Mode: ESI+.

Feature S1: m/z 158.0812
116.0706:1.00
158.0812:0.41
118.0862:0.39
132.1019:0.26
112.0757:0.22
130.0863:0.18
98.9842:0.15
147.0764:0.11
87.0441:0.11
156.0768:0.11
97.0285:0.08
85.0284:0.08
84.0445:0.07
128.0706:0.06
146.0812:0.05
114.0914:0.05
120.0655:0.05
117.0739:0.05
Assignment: The ion is C7H12NO3+. Confidence 1.00.
Peaks:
84.0445 C4H6NO+ loss of C3H6O2
85.0284 C4H5O2+ loss of C3H7NO
87.0441 C4H7O2+ loss of C3H5NO
97.0285 C5H5O2+ loss of C2H7NO
112.0757 C6H10NO+ loss of CH2O2
114.0914 C6H12NO+ loss of CO2
116.0706 C5H10NO2+ loss of C2H2O
120.0655 C4H10NO3+ loss of C3H2
128.0706 C6H10NO2+ loss of CH2O
130.0863 C6H12NO2+ loss of CO
Chance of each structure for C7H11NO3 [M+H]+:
N-acetylproline, CC(=O)N1CCCC1C(=O)O (0.12)
not listed (0.88)

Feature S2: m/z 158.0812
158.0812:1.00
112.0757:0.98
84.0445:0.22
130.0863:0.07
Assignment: The ion is C7H12NO3+. Confidence 1.00.
Peaks:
84.0445 C4H6NO+ loss of C3H6O2
112.0757 C6H10NO+ loss of CH2O2
130.0863 C6H12NO2+ loss of CO
158.0812 precursor

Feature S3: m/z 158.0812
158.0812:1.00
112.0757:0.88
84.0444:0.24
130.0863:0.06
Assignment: Ion C7H12NO3+, likely [M+H]+ of C7H11NO3; structure open. Confidence 0.98.
Peaks:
84.0444 C4H6NO+ loss of C3H6O2
112.0757 C6H10NO+ loss of CH2O2
130.0863 C6H12NO2+ loss of CO
158.0812 precursor
Chance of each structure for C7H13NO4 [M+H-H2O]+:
2-aminoheptanedioic acid, NC(CCCCC(=O)O)C(=O)O (0.11)
not listed (0.89)

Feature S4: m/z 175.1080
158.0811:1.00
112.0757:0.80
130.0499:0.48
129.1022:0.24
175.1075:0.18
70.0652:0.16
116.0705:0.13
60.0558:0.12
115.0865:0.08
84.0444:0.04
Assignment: The ion is C7H15N2O3+. Confidence 1.00.
Peaks:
70.0652 C4H8N+ loss of C3H7NO3
84.0444 C4H6NO+ loss of C3H9NO2
112.0757 C6H10NO+ loss of CH5NO2
115.0865 C5H11N2O+ loss of C2H4O2
116.0705 C5H10NO2+ loss of C2H5NO
129.1022 C6H13N2O+ loss of CH2O2
130.0499 C5H8NO3+ loss of C2H7N
158.0811 C7H12NO3+ loss of NH3
175.1075 precursor

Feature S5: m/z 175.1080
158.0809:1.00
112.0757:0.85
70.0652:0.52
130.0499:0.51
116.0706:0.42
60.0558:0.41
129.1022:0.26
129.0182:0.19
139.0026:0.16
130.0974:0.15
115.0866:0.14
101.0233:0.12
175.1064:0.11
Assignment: The ion is C7H15N2O3+. Confidence 1.00.
Peaks:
70.0652 C4H8N+ loss of C3H7NO3
101.0233 C4H5O3+ loss of C3H10N2
112.0757 C6H10NO+ loss of CH5NO2
115.0866 C5H11N2O+ loss of C2H4O2
116.0706 C5H10NO2+ loss of C2H5NO
129.1022 C6H13N2O+ loss of CH2O2
130.0499 C5H8NO3+ loss of C2H7N
158.0809 C7H12NO3+ loss of NH3
175.1064 precursor

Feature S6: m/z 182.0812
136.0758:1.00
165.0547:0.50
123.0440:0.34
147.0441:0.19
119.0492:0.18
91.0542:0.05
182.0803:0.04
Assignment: Level 2: Tyrosine | C9H11NO3 | [M+H]+ | NC(Cc1ccc(O)cc1)C(=O)O. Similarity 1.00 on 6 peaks.
Peaks:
91.0542 C7H7+ loss of C2H5NO3
119.0492 C8H7O+ loss of CH5NO2
123.0440 C7H7O2+ loss of C2H5NO
136.0758 C8H10NO+ loss of CH2O2
147.0441 C9H7O2+ loss of H2O + NH3
165.0547 C9H9O3+ loss of NH3
182.0803 precursor

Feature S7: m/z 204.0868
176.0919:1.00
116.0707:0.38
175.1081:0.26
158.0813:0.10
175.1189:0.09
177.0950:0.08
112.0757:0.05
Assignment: The ion is C8H14NO5+. Confidence 0.97.
Peaks:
112.0757 C6H10NO+ loss of C2H4O4
116.0707 C5H10NO2+ loss of C3H4O3
158.0813 C7H12NO3+ loss of CH2O2
176.0919 C7H14NO4+ loss of CO

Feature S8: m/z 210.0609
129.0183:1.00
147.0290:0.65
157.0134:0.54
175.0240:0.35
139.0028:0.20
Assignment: C6H8O7, seen as [M+NH4]+. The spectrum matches Citric acid, O=C(O)CC(O)(CC(=O)O)C(=O)O (MSI level 2). A positional isomer or stereoisomer could give the same spectrum. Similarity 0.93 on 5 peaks.
Peaks:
129.0183 C5H5O4+ loss of CH7NO3
147.0290 C5H7O5+ loss of CH5NO2
157.0134 C6H5O5+ loss of 2 H2O + NH3
175.0240 C6H7O6+ loss of H2O + NH3

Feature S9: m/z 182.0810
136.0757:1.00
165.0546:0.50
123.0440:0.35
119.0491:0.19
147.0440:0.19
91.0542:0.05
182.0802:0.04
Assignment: Level 2: Tyrosine | C9H11NO3 | [M+H]+ | NC(Cc1ccc(O)cc1)C(=O)O. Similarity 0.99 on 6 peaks.
Peaks:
91.0542 C7H7+ loss of C2H5NO3
119.0491 C8H7O+ loss of CH5NO2
123.0440 C7H7O2+ loss of C2H5NO
136.0757 C8H10NO+ loss of CH2O2
147.0440 C9H7O2+ loss of H2O + NH3
165.0546 C9H9O3+ loss of NH3
182.0802 precursor

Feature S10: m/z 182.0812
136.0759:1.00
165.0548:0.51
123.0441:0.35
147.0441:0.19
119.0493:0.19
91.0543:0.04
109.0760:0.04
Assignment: Tyrosine, C9H11NO3, [M+H]+, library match (level 2). SMILES c1cc(CC(N)C(=O)O)ccc1O. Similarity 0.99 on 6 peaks.
Peaks:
91.0543 C7H7+ loss of C2H5NO3
119.0493 C8H7O+ loss of CH5NO2
123.0441 C7H7O2+ loss of C2H5NO
136.0759 C8H10NO+ loss of CH2O2
147.0441 C9H7O2+ loss of H2O + NH3
165.0548 C9H9O3+ loss of NH3

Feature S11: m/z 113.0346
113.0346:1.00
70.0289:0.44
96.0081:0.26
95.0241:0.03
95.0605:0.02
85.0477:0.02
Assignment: The ion is C4H5N2O2+. May be an in-source fragment. Confidence 1.00.
Peaks:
70.0289 C3H4NO+ loss of HNCO
95.0241 C4H3N2O+ loss of H2O
96.0081 C4H2NO2+ loss of NH3
113.0346 precursor

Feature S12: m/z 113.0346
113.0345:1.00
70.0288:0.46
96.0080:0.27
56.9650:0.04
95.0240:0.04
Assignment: The ion is C4H5N2O2+. May be an in-source fragment. Confidence 1.00.
Peaks:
70.0288 C3H4NO+ loss of HNCO
95.0240 C4H3N2O+ loss of H2O
96.0080 C4H2NO2+ loss of NH3
113.0345 precursor

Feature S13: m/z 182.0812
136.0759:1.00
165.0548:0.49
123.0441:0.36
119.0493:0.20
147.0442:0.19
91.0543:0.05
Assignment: [M+H]+ of Tyrosine (C9H11NO3); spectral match. NC(Cc1ccc(O)cc1)C(=O)O. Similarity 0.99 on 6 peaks.
Peaks:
91.0543 C7H7+ loss of C2H5NO3
119.0493 C8H7O+ loss of CH5NO2
123.0441 C7H7O2+ loss of C2H5NO
136.0759 C8H10NO+ loss of CH2O2
147.0442 C9H7O2+ loss of H2O + NH3
165.0548 C9H9O3+ loss of NH3

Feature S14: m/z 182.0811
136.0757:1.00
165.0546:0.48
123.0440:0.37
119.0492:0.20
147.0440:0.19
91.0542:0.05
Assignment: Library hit: Tyrosine; C9H11NO3; [M+H]+; O=C(O)C(N)Cc1ccc(O)cc1. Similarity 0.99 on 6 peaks.
Peaks:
91.0542 C7H7+ loss of C2H5NO3
119.0492 C8H7O+ loss of CH5NO2
123.0440 C7H7O2+ loss of C2H5NO
136.0757 C8H10NO+ loss of CH2O2
147.0440 C9H7O2+ loss of H2O + NH3
165.0546 C9H9O3+ loss of NH3

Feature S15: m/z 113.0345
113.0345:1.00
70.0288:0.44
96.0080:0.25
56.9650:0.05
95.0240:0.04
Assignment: The ion is C4H5N2O2+. May be an in-source fragment. Confidence 1.00.
Peaks:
70.0288 C3H4NO+ loss of HNCO
95.0240 C4H3N2O+ loss of H2O
96.0080 C4H2NO2+ loss of NH3
113.0345 precursor

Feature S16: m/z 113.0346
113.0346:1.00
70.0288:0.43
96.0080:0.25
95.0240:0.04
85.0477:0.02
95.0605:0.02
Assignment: The ion is C4H5N2O2+. May be an in-source fragment. Confidence 1.00.
Peaks:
70.0288 C3H4NO+ loss of HNCO
95.0240 C4H3N2O+ loss of H2O
96.0080 C4H2NO2+ loss of NH3
113.0346 precursor

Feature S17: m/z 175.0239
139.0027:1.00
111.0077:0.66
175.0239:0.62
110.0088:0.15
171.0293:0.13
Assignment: The ion is C6H7O6+. Confidence 0.92.
Peaks:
111.0077 C5H3O3+ loss of CH2O2 + H2O
175.0239 precursor
Chance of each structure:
Citric acid, O=C(O)CC(O)(CC(=O)O)C(=O)O as [M+H-H2O]+ (0.30)
7,8-dihydroxy-2,5-dioxabicyclo[2.2.2]octane-3,6-dione, O=C1OC2C(=O)OC1C(O)C2O as [M+H]+ (0.08)
2,4,5,6-tetrahydroxycyclohex-4-ene-1,3-dione, O=C1C(O)=C(O)C(O)C(=O)C1O as [M+H]+ (0.04)
not listed (0.58)

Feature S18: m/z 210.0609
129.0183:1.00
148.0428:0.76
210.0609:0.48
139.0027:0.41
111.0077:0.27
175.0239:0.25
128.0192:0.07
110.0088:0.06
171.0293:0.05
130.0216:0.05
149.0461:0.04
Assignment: The ion is C6H12NO7+. Confidence 0.98.
Peaks:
110.0088 CH4NO5+ loss of C5H8O2
111.0077 C5H3O3+ loss of CH9NO4
128.0192 CH6NO6+ loss of C5H6O
129.0183 C5H5O4+ loss of CH7NO3
175.0239 C6H7O6+ loss of H2O + NH3
210.0609 precursor
Chance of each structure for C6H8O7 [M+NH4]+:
Citric acid, O=C(O)CC(O)(CC(=O)O)C(=O)O (0.23)
not listed (0.77)
